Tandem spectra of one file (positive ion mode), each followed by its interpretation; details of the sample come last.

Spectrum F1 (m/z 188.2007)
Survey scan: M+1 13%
57.070  641 C4H9+ (loss of C7H17NO)
58.066  1000 C3H8N+ (loss of C8H18O)
64.928  273
69.946  157
71.086  388 C5H11+ (loss of C6H15NO)
76.076  586 C3H10NO+ (loss of C8H16)
77.934  162
123.965  198
176.857  189
188.202  397 C11H26NO+ precursor
-> C11H26NO+; most likely C11H25NO as [M+H]+. No structure assigned. RT 263 s. CE 53.

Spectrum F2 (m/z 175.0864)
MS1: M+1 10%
53.039  39
79.055  276 C6H7+ (loss of C4H4N2O)
89.039  32
95.049  133 C6H7O+ (loss of C4H4N2)
105.034  208 C7H5O+ (loss of C3H6N2)
105.045  40
106.066  362 C7H8N+ (loss of C3H3NO)
116.050  26
134.061  1000 C8H8NO+ (loss of C2H3N)
-> Ion formula C10H11N2O+; adduct and structure open. RT 270 s. CE 53.

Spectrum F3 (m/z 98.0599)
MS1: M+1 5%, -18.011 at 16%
50.067  58
62.915  52
70.066  121 C4H8N+ (loss of CO)
98.060  1000 C5H8NO+ precursor
-> Ion formula C5H8NO+; adduct and structure open. RT 273 s. CE 53.
Ranked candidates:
- Proline, O=C(O)C1CCCN1 as [M+H-H2O]+ 11%
- 5-methyl-2,3-dihydropyrrol-4-one, CC1=NCCC1=O as [M+H]+ 3%
- not listed 86%

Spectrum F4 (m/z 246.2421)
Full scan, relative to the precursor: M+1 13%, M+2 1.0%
57.070  147 C4H9+ (loss of C10H23NO2)
65.947  27
66.008  34
68.050  28
70.066  283
88.076  180
91.950  36
102.092  42
106.086  88
219.163  36
228.232  54 C14H30NO+ (loss of H2O)
246.244  1000 C14H32NO2+ precursor
-> Ion formula C14H32NO2+; adduct and structure open. RT 273 s. CE 53.

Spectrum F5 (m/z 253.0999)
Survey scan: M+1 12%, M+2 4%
79.054  175 C6H7+ (loss of C6H10N2O2S)
91.055  333 C7H7+ (loss of C5H10N2O2S)
93.070  160 C7H9+ (loss of C5H8N2O2S)
95.049  253 C6H7O+ (loss of C6H10N2OS)
103.055  602 C8H7+ (loss of C4H10N2O2S)
105.070  263 C8H9+ (loss of C4H8N2O2S)
117.058  446 C8H7N+•
120.081  486 C8H10N+ (loss of C4H7NO2S)
130.066  530 C9H8N+ (loss of C3H9NO2S)
131.073  189 C9H9N+•
132.081  584 C9H10N+ (loss of C3H7NO2S)
148.022  118 C8H6NS+ (loss of C4H11NO2)
162.038  179 C9H8NS+ (loss of C3H9NO2)
164.053  171 C9H10NS+ (loss of C3H7NO2)
179.064  133 C9H11N2S+ (loss of C3H6O2)
180.048  236 C9H10NOS+ (loss of C3H7NO)
191.064  657 C10H11N2S+ (loss of C2H6O2)
253.101  1000 C12H17N2O2S+ precursor
-> C12H17N2O2S+; most likely C12H16N2O2S as [M+H]+. No structure assigned. RT 276 s. CE 53.

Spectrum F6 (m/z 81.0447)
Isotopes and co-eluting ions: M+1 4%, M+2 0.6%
53.998  266
54.034  1000 C3H4N+ (loss of HCN)
67.964  50
81.045  391 C4H5N2+ precursor
-> C4H5N2+; most likely C4H4N2 as [M+H]+. No structure assigned. RT 276 s. CE 53.
Ranked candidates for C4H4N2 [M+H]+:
- Pyrimidine, c1cncnc1 37%
- Pyrazine, c1cnccn1 28%
- Pyridazine, c1ccnnc1 10%
- not listed 25%

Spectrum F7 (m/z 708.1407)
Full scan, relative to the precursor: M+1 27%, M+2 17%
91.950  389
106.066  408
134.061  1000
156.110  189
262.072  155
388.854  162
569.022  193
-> Unknown. RT 277 s. CE 53.

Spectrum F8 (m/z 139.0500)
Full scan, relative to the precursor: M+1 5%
66.034  298 C4H4N+ (loss of C2H3NO2)
68.050  124 C4H6N+ (loss of C2HNO2)
91.951  68
93.045  1000 C5H5N2+ (loss of CH2O2)
95.061  206 C5H7N2+ (loss of CO2)
121.040  727 C6H5N2O+ (loss of H2O)
139.050  529 C6H7N2O2+ precursor
-> Putatively Urocanic acid (C6H6N2O2, [M+H]+): O=C(O)C=Cc1cnc[nH]1. Compound class: Organoheterocyclic compounds / Azoles. RT 280 s. CE 53.

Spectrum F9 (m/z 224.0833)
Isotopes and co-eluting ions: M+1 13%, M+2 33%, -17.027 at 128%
56.943  291
61.054  53
67.935  75
72.937  280
85.866  58
97.944  78
113.964  97
115.054  92 C9H7+ (loss of C3H8ClNO)
116.062  83
125.016  1000 C7H6Cl+ (loss of C5H9NO)
131.974  108
140.134  65
179.064  113
207.058  172 C12H12ClO+ (loss of NH3)
-> Ion formula C12H15ClNO+; adduct and structure open. RT 280 s. CE 53.

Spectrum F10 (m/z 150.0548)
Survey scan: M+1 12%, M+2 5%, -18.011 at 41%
53.039  61 C4H5+ (loss of C4H3NO2)
65.039  144 C5H5+ (loss of C3H3NO2)
67.055  172 C5H7+ (loss of C3HNO2)
91.055  1000 C7H7+ (loss of CHNO2)
94.065  183 C6H8N+ (loss of C2O2)
106.042  55
150.055  199 C8H8NO2+ precursor
-> Ion formula C8H8NO2+; adduct and structure open. RT 280 s. CE 53.

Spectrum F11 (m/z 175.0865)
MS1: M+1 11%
53.039  27
79.054  310 C6H7+ (loss of C4H4N2O)
89.039  32
95.050  145 C6H7O+ (loss of C4H4N2)
105.034  223 C7H5O+ (loss of C3H6N2)
105.045  31
106.066  389 C7H8N+ (loss of C3H3NO)
116.050  34
134.060  1000 C8H8NO+ (loss of C2H3N)
-> Ion formula C10H11N2O+; adduct and structure open. RT 293 s. CE 53.

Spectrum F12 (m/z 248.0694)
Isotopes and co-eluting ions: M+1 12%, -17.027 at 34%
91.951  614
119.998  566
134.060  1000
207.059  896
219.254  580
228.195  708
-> Unknown. RT 296 s. CE 53.

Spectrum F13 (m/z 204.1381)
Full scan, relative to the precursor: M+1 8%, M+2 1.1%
65.039  35
67.055  60 C5H7+ (loss of C8H11NO)
70.881  23
91.055  1000 C7H7+ (loss of C6H11NO)
91.952  24
107.050  24
115.054  44 C9H7+ (loss of C4H11NO)
117.070  80 C9H9+ (loss of C4H9NO)
129.070  58 C10H9+ (loss of C3H9NO)
131.050  36
145.102  139 C11H13+ (loss of C2H5NO)
173.097  150 C12H13O+ (loss of CH5N)
204.140  50 C13H18NO+ precursor
-> Ion formula C13H18NO+; adduct and structure open. RT 303 s. CE 53.

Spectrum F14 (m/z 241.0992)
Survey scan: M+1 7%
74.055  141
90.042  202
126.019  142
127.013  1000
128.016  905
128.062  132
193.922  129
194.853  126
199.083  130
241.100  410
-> Not annotated. RT 303 s. CE 53.

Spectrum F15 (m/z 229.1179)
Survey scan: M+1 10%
55.055  181 C4H7+ (loss of C6H10N2O4)
56.087  47
65.039  144 C5H5+ (loss of C5H12N2O4)
67.042  85
67.055  134 C5H7+ (loss of C5H10N2O4)
74.024  122 C2H4NO2+ (loss of C8H13NO2)
80.050  109 C5H6N+ (loss of C5H11NO4)
82.065  1000 C5H8N+ (loss of C5H9NO4)
124.076  177 C7H10NO+ (loss of C3H7NO3)
128.071  95 C6H10NO2+ (loss of C4H7NO2)
139.863  58
141.102  88 C7H13N2O+ (loss of C3H4O3)
169.098  100 C8H13N2O2+ (loss of C2H4O2)
170.081  81 C8H12NO3+ (loss of C2H5NO)
187.108  146 C8H15N2O3+ (loss of C2H2O)
203.857  61
-> Ion formula C10H17N2O4+; adduct and structure open. RT 306 s. CE 53.

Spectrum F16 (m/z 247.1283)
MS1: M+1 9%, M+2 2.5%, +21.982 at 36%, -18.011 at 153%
55.055  267 C4H7+ (loss of C6H12N2O5)
56.050  160 C3H6N+ (loss of C7H13NO5)
60.045  77 C2H6NO+ (loss of C8H13NO4)
65.039  105 C5H5+ (loss of C5H14N2O5)
67.055  110 C5H7+ (loss of C5H12N2O5)
74.024  99 C2H4NO2+ (loss of C8H15NO3)
80.050  87 C5H6N+ (loss of C5H13NO5)
82.065  1000 C5H8N+ (loss of C5H11NO5)
114.144  72
124.076  145 C7H10NO+ (loss of C3H9NO4)
128.071  146 C6H10NO2+ (loss of C4H9NO3)
141.103  115 C7H13N2O+ (loss of C3H6O4)
187.108  118 C8H15N2O3+ (loss of C2H4O2)
229.119  160 C10H17N2O4+ (loss of H2O)
-> C10H19N2O5+; most likely C10H18N2O5 as [M+H]+. No structure assigned. RT 309 s. CE 53.
Ranked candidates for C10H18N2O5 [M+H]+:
- CC(=O)NCC(O)CCC(NC(C)=O)C(=O)O (in silico) 13%
- not listed 87%

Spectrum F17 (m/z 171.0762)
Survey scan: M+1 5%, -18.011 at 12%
56.050  206 C3H6N+ (loss of C4H5NO3)
72.045  38
83.061  32
84.045  1000 C4H6NO+ (loss of C3H5NO2)
97.040  26
111.056  211 C5H7N2O+ (loss of C2H4O2)
112.064  33
130.050  310 C5H8NO3+ (loss of C2H3N)
171.077  89 C7H11N2O3+ precursor
-> Ion formula C7H11N2O3+; adduct and structure open. Class: Carboxylic acids and derivatives. RT 309 s. CE 53.

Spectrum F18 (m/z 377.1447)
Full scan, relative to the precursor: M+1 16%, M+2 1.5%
53.039  101 C4H5+
57.034  159 C3H5O+
69.034  268 C4H5O+
84.045  135
91.054  207 C7H7+
95.050  80 C6H7O+
103.055  416 C8H7+
116.050  105 C8H6N+
118.066  262 C8H8N+
130.066  106 C9H8N+
145.077  232 C9H9N2+
157.064  136 C9H7N3+•
170.072  149 C10H8N3+
172.087  330 C10H10N3+
198.068  91 C11H8N3O+ (loss of C6H13NO5)
216.078  248 C11H10N3O2+ (loss of C6H11NO4)
243.088  412 C12H11N4O2+ (loss of C5H10O4)
377.147  1000 C17H21N4O6+ precursor
-> Formula C17H20N4O6, ion [M+H]+. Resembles Riboflavin (Cc1cc2nc3c(=O)[nH]c(=O)nc-3n(CC(O)C(O)C(O)CO)c2cc1C) but not peak for peak; possibly an isomer. (Organoheterocyclic compounds > Pteridines and derivatives). RT 313 s. CE 53.

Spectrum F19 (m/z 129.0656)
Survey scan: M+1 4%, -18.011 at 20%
56.050  317 C3H6N+ (loss of C2H3NO2)
57.072  69
68.945  77
71.013  334 C3H3O2+ (loss of C2H6N2)
77.093  77
83.061  1000 C4H7N2+ (loss of CH2O2)
84.045  130 C4H6NO+ (loss of CH3NO)
88.040  164 C3H6NO2+ (loss of C2H3N)
88.076  177
91.951  98
129.066  297 C5H9N2O2+ precursor
-> C5H9N2O2+; most likely C5H8N2O2 as [M+H]+. No structure assigned. Class: Carboxylic acids and derivatives. RT 316 s. CE 53.
Ranked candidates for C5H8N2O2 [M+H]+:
- 1,2,5,6-tetrahydropyrimidine-6-carboxylic acid, O=C(O)C1CC=NCN1 8%
- 2-methyl-4,5-dihydro-1H-imidazole-5-carboxylic acid, CC1=NCC(C(=O)O)N1 6%
- not listed 86%

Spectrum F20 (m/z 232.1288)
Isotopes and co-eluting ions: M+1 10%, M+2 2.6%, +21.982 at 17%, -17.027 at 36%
56.050  432 C3H6N+ (loss of C6H12N2O4)
67.055  143 C5H7+ (loss of C4H11N3O4)
82.065  101 C5H8N+ (loss of C4H10N2O4)
84.081  1000 C5H10N+ (loss of C4H8N2O4)
91.951  187
98.060  118 C5H8NO+ (loss of C4H10N2O3)
100.076  219 C5H10NO+ (loss of C4H8N2O3)
127.087  300 C6H11N2O+ (loss of C3H7NO3)
128.071  316 C6H10NO2+ (loss of C3H8N2O2)
173.092  148 C7H13N2O3+ (loss of C2H5NO)
215.103  217 C9H15N2O4+ (loss of NH3)
-> C9H18N3O4+; most likely C9H17N3O4 as [M+H]+. No structure assigned. RT 323 s. CE 53.
Ranked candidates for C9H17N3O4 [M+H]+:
- N-acetylhomocitrulline, CC(=O)NC(CCCCNC(N)=O)C(=O)O 48%
- not listed 52%

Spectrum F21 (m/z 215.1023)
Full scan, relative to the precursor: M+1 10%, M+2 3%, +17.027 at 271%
56.050  1000 C3H6N+ (loss of C6H9NO4)
67.055  319 C5H7+ (loss of C4H8N2O4)
84.081  888 C5H10N+ (loss of C4H5NO4)
91.951  275
127.087  478 C6H11N2O+ (loss of C3H4O3)
128.071  477 C6H10NO2+ (loss of C3H5NO2)
173.092  281 C7H13N2O3+ (loss of C2H2O)
183.954  319
-> Ion formula C9H15N2O4+; adduct and structure open. Class: Carboxylic acids and derivatives. RT 326 s. CE 53.

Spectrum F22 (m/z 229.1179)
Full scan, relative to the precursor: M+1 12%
55.055  269 C4H7+ (loss of C6H10N2O4)
56.050  125 C3H6N+ (loss of C7H11NO4)
56.082  58
65.039  88 C5H5+ (loss of C5H12N2O4)
67.042  137
80.050  183 C5H6N+ (loss of C5H11NO4)
82.065  1000 C5H8N+ (loss of C5H9NO4)
124.076  179 C7H10NO+ (loss of C3H7NO3)
128.071  100 C6H10NO2+ (loss of C4H7NO2)
152.055  75
-> Ion formula C10H17N2O4+; adduct and structure open. RT 329 s. CE 53.

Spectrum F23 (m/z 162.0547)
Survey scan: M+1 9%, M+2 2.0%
58.066  326
58.995  358
76.023  92
89.039  557 C7H5+ (loss of C2H3NO2)
116.050  349 C8H6N+ (loss of CH2O2)
144.045  451 C9H6NO+ (loss of H2O)
162.055  1000 C9H8NO2+ precursor
-> C9H8NO2+; most likely C9H7NO2 as [M+H]+. No structure assigned. RT 330 s. CE 53.
Ranked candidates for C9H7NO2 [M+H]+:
- quinoline-2,6-diol, Oc1ccc2nc(O)ccc2c1 17%
- 2,8-Quinolinediol, O=c1ccc2cccc(O)c2[nH]1 13%
- 2,4-Quinolinediol, Oc1cc(O)c2ccccc2n1 7%
- 7-hydroxy-1H-quinolin-2-one, O=c1ccc2ccc(O)cc2[nH]1 4%
- 5-hydroxy-1H-quinolin-2-one, O=c1ccc2c(O)cccc2[nH]1 4%
- not listed 55%

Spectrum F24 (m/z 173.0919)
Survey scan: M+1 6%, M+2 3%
56.050  1000 C3H6N+ (loss of C4H7NO3)
59.911  235
60.886  220
84.081  654 C5H10N+ (loss of C2H3NO3)
86.097  330 C5H12N+ (loss of C2HNO3)
127.087  377 C6H11N2O+ (loss of CH2O2)
-> Ion formula C7H13N2O3+; adduct and structure open. RT 333 s. CE 53.

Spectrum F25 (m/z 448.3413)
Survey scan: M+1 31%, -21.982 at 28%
53.039  62
55.055  151 C4H7+
57.034  89 C3H5O+
58.066  79 C3H8N+
60.081  217 C3H10N+
65.039  61
67.055  206 C5H7+
79.055  208 C6H7+
81.070  151 C6H9+
84.081  118 C5H10N+
85.029  1000 C4H5O2+
91.055  193 C7H7+
93.070  62 C7H9+
94.100  53
95.050  171
106.055  51
143.827  50
448.343  799 C27H46NO4+ precursor
-> [M+H]+ of C27H45NO4. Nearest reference: CAR 20:4; the fit is partial. RT 336 s. CE 53.

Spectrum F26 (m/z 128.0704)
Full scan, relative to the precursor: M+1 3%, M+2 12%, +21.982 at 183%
55.055  646 C4H7+ (loss of C2H3NO2)
78.948  510
82.065  742 C5H8N+ (loss of CH2O2)
84.081  1000 C5H10N+ (loss of CO2)
91.952  544
128.072  863 C6H10NO2+ precursor
-> Ion formula C6H10NO2+; adduct and structure open. RT 336 s. CE 53.
Ranked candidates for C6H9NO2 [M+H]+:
- 2,3,4,5-tetrahydropyridine-2-carboxylic acid, O=C(O)C1CCCC=N1 19%
- O=C(O)C1=NCCCC1 14%
- 3-azabicyclo[3.1.0]hexane-2-carboxylic acid, O=C(O)C1NCC2CC21 7%
- not listed 60%

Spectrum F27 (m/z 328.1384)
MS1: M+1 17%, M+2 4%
79.055  381 C6H7+
85.029  157 C4H5O2+
91.055  617 C7H7+
91.952  144
95.049  202 C6H7O+
103.055  851 C8H7+
105.070  729 C8H9+
115.054  103 C9H7+
117.070  95 C9H9+
120.081  1000 C8H10N+
130.066  93 C9H8N+ (loss of C6H14O7)
134.097  130 C9H12N+ (loss of C6H10O7)
144.081  158 C10H10N+ (loss of C5H12O7)
162.092  245 C10H12NO+ (loss of C5H10O6)
166.087  172 C9H12NO2+ (loss of C6H10O5)
208.098  95 C11H14NO3+ (loss of C4H8O4)
310.128  158
328.139  158 C15H22NO7+ precursor
-> C15H22NO7+; most likely C15H21NO7 as [M+H]+. No structure assigned. RT 339 s. CE 53.
Ranked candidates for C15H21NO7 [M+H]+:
- O=CC(NC(Cc1ccccc1)C(=O)O)C(O)C(O)C(O)CO 13%
- O=C(O)C(Cc1ccccc1)NC1OC(CO)C(O)C(O)C1O (in silico) 5%
- not listed 82%

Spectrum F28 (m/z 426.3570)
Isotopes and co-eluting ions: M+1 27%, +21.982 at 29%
55.055  26 C4H7+
57.034  117 C3H5O+
57.070  43 C4H9+
58.066  32
60.081  134 C3H10N+
84.081  63
85.029  1000 C4H5O2+
-> CAR 18:1, C25H47NO4, [M+H]+ (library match). Double-bond position and branching are not determined. Class: acylcarnitine. RT 342 s. CE 53.

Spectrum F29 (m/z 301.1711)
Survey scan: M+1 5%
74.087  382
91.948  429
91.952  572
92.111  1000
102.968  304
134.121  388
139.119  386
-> Unknown. RT 343 s. CE 53.

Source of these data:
Organism or sample type: Rattus norvegicus
Mass spectrometer: Thermo Q Exactive Orbitrap
This injection: health: chronic social isolation (depression model); time: 3 weeks treatment; treatment: fluoxetine; dose: 15 mg/kg/day; material: serum; chromatography: HILIC; SeQuant ZIC-HILIC (150 x 2.1mm,5um)
Project: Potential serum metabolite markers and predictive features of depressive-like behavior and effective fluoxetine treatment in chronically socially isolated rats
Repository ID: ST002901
